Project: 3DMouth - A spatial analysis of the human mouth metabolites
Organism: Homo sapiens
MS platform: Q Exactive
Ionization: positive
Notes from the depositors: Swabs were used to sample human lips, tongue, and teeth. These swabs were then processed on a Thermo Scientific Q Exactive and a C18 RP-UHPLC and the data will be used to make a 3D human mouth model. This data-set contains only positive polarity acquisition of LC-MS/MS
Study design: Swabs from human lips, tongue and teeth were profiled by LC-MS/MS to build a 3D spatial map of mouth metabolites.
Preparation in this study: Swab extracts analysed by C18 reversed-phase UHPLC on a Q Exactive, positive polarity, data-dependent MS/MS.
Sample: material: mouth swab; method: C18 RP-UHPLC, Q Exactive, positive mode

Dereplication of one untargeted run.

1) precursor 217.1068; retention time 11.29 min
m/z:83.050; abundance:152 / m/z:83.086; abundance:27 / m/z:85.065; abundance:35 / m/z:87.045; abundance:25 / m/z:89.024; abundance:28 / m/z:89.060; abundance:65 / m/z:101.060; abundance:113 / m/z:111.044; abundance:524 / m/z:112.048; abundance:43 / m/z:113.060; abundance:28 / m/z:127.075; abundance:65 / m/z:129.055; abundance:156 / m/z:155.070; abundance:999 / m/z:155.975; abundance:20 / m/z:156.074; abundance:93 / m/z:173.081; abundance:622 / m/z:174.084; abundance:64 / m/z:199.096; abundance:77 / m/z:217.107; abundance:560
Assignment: The ion is C10H17O5+.
Peaks:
217.107: precursor
199.096: C10H15O4+
173.081: C8H13O4+
129.055: C6H9O3+
127.075: C7H11O2+
111.044: C6H7O2+
101.060: C5H9O2+
89.060: C4H9O2+
83.050: C5H7O+

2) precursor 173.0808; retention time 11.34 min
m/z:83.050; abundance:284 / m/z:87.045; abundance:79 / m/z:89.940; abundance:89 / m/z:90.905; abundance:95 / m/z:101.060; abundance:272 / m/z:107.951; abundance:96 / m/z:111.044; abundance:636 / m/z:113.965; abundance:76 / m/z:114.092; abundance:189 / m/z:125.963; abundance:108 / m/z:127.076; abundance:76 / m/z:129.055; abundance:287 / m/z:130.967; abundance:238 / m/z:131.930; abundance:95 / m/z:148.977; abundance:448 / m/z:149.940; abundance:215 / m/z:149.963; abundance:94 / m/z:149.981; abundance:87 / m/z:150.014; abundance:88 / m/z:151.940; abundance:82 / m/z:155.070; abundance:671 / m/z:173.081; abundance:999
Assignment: The ion is C8H13O4+. Possibly formed in the source.
Peaks:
173.081: precursor
129.055: C6H9O3+
127.076: C7H11O2+
111.044: C6H7O2+
101.060: C5H9O2+
87.045: C4H7O2+
83.050: C5H7O+

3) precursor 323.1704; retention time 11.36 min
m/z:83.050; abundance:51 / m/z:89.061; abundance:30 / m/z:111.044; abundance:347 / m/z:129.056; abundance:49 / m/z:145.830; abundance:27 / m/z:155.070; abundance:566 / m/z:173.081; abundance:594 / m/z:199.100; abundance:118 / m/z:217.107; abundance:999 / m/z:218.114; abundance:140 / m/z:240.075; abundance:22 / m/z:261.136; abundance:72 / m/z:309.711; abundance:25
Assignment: The ion is C14H27O8+.
Peaks:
261.136: C12H21O6+
217.107: C10H17O5+
173.081: C8H13O4+
129.056: C6H9O3+
111.044: C6H7O2+
83.050: C5H7O+

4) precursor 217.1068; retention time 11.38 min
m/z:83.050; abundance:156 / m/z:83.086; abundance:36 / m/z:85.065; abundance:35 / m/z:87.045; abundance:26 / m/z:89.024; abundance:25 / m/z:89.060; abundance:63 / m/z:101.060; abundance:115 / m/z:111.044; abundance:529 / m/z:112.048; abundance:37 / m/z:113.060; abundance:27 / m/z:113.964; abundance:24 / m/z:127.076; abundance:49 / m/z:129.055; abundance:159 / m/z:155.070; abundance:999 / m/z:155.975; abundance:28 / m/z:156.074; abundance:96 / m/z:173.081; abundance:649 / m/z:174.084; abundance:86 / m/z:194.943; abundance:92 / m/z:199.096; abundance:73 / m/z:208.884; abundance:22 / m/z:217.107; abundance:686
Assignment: The ion is C10H17O5+.
Peaks:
217.107: precursor
199.096: C10H15O4+
173.081: C8H13O4+
129.055: C6H9O3+
127.076: C7H11O2+
111.044: C6H7O2+
101.060: C5H9O2+
89.060: C4H9O2+
83.050: C5H7O+

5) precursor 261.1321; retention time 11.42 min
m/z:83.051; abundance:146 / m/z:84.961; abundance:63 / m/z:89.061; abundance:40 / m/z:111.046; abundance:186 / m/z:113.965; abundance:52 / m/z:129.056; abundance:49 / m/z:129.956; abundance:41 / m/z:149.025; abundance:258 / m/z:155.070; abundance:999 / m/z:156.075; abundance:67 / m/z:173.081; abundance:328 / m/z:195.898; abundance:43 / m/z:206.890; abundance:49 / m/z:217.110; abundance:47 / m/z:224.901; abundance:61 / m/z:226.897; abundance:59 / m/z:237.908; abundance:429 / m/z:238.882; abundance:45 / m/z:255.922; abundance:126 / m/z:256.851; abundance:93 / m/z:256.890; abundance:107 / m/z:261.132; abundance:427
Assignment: Unassigned.

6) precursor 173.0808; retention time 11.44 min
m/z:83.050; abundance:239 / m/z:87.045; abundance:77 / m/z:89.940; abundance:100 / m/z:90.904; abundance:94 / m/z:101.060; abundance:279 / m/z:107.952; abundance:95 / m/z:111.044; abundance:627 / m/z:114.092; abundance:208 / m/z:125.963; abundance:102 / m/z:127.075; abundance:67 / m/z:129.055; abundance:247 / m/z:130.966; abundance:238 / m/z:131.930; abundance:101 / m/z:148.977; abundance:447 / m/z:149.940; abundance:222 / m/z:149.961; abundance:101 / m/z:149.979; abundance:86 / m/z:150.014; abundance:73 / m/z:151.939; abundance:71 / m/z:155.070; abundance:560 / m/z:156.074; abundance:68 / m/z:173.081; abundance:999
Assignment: The ion is C8H13O4+. Possibly formed in the source.
Peaks:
173.081: precursor
129.055: C6H9O3+
127.075: C7H11O2+
111.044: C6H7O2+
101.060: C5H9O2+
87.045: C4H7O2+
83.050: C5H7O+

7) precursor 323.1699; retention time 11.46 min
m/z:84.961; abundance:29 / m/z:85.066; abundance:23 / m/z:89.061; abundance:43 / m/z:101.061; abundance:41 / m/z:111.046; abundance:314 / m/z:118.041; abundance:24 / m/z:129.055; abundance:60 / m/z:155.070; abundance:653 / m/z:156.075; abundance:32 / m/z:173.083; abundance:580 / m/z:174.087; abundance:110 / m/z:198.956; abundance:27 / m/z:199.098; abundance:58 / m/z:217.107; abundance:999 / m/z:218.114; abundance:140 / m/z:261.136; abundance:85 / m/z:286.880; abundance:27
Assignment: The ion is C14H27O8+.
Peaks:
261.136: C12H21O6+
217.107: C10H17O5+
173.083: C8H13O4+
129.055: C6H9O3+
111.046: C6H7O2+
101.061: C5H9O2+
89.061: C4H9O2+

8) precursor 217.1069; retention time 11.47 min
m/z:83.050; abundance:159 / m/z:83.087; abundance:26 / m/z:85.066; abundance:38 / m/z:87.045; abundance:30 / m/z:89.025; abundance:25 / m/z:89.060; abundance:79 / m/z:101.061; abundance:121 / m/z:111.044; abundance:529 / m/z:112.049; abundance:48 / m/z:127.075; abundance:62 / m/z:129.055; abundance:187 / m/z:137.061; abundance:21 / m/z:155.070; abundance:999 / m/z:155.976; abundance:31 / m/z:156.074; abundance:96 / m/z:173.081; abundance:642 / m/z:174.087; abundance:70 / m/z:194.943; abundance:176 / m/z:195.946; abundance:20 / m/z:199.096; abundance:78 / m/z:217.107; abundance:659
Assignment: The ion is C10H17O5+.
Peaks:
217.107: precursor
199.096: C10H15O4+
173.081: C8H13O4+
129.055: C6H9O3+
127.075: C7H11O2+
111.044: C6H7O2+
101.061: C5H9O2+
89.060: C4H9O2+
83.050: C5H7O+

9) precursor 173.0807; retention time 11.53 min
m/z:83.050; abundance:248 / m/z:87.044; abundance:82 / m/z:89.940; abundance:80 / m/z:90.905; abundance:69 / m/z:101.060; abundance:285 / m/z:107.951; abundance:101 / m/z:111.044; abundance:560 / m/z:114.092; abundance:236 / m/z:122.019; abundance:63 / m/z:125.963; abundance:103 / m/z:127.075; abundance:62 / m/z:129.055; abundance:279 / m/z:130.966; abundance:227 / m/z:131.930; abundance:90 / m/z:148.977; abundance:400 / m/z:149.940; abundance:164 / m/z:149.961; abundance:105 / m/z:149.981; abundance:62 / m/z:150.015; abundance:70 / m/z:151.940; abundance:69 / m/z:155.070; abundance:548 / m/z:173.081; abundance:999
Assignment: The ion is C8H13O4+. Possibly formed in the source.
Peaks:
173.081: precursor
129.055: C6H9O3+
127.075: C7H11O2+
111.044: C6H7O2+
101.060: C5H9O2+
87.044: C4H7O2+
83.050: C5H7O+

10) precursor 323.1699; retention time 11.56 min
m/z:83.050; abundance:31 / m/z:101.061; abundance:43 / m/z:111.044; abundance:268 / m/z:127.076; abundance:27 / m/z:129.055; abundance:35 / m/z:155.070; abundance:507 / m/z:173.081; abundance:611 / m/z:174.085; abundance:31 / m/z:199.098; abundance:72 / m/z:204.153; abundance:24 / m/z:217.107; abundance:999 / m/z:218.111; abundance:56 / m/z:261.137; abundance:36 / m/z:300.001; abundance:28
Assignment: The ion is C14H27O8+. Class: Fatty Acyls.
Peaks:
217.107: C10H17O5+
173.081: C8H13O4+
111.044: C6H7O2+
101.061: C5H9O2+

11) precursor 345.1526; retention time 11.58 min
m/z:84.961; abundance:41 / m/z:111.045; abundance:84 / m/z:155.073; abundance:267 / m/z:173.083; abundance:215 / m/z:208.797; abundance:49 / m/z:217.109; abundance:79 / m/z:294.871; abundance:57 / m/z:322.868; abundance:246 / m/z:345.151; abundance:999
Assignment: The ion is C16H25O8+. This ion alone may not settle the call.
Peaks:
345.151: precursor
217.109: C10H17O5+
173.083: C8H13O4+
111.045: C6H7O2+

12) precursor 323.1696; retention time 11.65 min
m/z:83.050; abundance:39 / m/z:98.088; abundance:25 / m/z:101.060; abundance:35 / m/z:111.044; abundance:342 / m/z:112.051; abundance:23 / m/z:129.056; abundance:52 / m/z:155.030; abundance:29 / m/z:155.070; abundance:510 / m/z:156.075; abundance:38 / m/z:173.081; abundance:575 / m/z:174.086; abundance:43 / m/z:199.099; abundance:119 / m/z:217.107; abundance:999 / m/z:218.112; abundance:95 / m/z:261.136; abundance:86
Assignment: The ion is C14H27O8+. Class: Fatty Acyls.
Peaks:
261.136: C12H21O6+
217.107: C10H17O5+
173.081: C8H13O4+
129.056: C6H9O3+
111.044: C6H7O2+

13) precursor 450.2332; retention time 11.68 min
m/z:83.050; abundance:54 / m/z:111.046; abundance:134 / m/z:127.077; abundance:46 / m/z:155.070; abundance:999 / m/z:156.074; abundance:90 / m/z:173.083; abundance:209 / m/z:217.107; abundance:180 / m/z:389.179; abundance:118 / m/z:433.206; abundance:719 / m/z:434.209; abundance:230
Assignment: The ion is C20H36NO10+.
Peaks:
433.206: C20H33O10+
389.179: C18H29O9+
217.107: C10H17O5+
127.077: C7H11O2+
111.046: C6H7O2+
83.050: C5H7O+

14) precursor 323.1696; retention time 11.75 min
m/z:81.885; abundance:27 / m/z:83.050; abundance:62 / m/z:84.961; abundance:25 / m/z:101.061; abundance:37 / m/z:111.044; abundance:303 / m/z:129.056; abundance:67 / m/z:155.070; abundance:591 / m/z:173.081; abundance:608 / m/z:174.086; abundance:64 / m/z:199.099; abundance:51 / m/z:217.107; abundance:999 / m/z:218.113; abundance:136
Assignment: The ion is C14H27O8+.
Peaks:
217.107: C10H17O5+
173.081: C8H13O4+
129.056: C6H9O3+
111.044: C6H7O2+
83.050: C5H7O+

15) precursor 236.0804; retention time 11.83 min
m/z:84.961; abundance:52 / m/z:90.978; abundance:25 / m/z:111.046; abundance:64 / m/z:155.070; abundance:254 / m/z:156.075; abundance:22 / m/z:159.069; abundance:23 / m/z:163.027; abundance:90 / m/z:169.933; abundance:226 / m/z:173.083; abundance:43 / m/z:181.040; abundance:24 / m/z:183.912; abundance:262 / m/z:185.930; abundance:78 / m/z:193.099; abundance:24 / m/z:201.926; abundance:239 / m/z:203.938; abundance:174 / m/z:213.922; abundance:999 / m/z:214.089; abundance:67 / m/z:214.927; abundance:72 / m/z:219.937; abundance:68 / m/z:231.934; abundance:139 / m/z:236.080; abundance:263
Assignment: Not annotated.

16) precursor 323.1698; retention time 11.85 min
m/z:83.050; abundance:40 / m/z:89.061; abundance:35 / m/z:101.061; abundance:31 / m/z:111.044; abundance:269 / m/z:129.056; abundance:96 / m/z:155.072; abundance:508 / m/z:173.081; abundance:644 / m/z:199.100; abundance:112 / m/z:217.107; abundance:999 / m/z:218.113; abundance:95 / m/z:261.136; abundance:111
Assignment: The ion is C14H27O8+. Class: Fatty Acyls.
Peaks:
261.136: C12H21O6+
217.107: C10H17O5+
173.081: C8H13O4+
129.056: C6H9O3+
111.044: C6H7O2+
83.050: C5H7O+

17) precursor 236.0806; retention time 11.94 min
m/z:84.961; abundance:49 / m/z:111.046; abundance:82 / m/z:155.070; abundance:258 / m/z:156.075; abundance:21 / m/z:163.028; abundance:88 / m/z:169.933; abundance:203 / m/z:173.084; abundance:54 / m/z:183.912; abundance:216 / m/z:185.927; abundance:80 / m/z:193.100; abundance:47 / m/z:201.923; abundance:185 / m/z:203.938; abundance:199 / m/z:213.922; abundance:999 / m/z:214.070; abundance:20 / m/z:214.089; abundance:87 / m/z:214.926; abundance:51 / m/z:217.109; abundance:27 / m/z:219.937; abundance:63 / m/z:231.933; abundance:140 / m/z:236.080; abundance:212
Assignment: Unknown.

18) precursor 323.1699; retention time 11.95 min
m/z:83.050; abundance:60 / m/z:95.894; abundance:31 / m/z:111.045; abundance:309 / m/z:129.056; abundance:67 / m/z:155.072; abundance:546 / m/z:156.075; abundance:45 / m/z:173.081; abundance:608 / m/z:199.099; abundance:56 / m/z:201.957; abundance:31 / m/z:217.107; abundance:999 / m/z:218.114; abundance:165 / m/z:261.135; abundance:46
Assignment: The ion is C14H27O8+.
Peaks:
261.135: C12H21O6+
217.107: C10H17O5+
173.081: C8H13O4+
129.056: C6H9O3+
111.045: C6H7O2+
83.050: C5H7O+

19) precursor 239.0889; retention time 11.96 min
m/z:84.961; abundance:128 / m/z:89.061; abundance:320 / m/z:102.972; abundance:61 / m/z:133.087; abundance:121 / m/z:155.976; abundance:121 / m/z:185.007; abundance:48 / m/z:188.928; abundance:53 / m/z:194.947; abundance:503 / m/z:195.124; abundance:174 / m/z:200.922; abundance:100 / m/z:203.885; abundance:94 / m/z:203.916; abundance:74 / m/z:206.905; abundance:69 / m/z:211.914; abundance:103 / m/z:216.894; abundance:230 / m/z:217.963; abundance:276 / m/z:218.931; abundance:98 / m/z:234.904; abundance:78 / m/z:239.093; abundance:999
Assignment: Not annotated.

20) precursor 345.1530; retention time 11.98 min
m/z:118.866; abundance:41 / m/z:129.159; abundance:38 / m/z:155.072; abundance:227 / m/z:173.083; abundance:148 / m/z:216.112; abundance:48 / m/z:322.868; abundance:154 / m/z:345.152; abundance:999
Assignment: The ion is C16H25O8+. This ion alone may not settle the call.
Peaks:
345.152: precursor
173.083: C8H13O4+
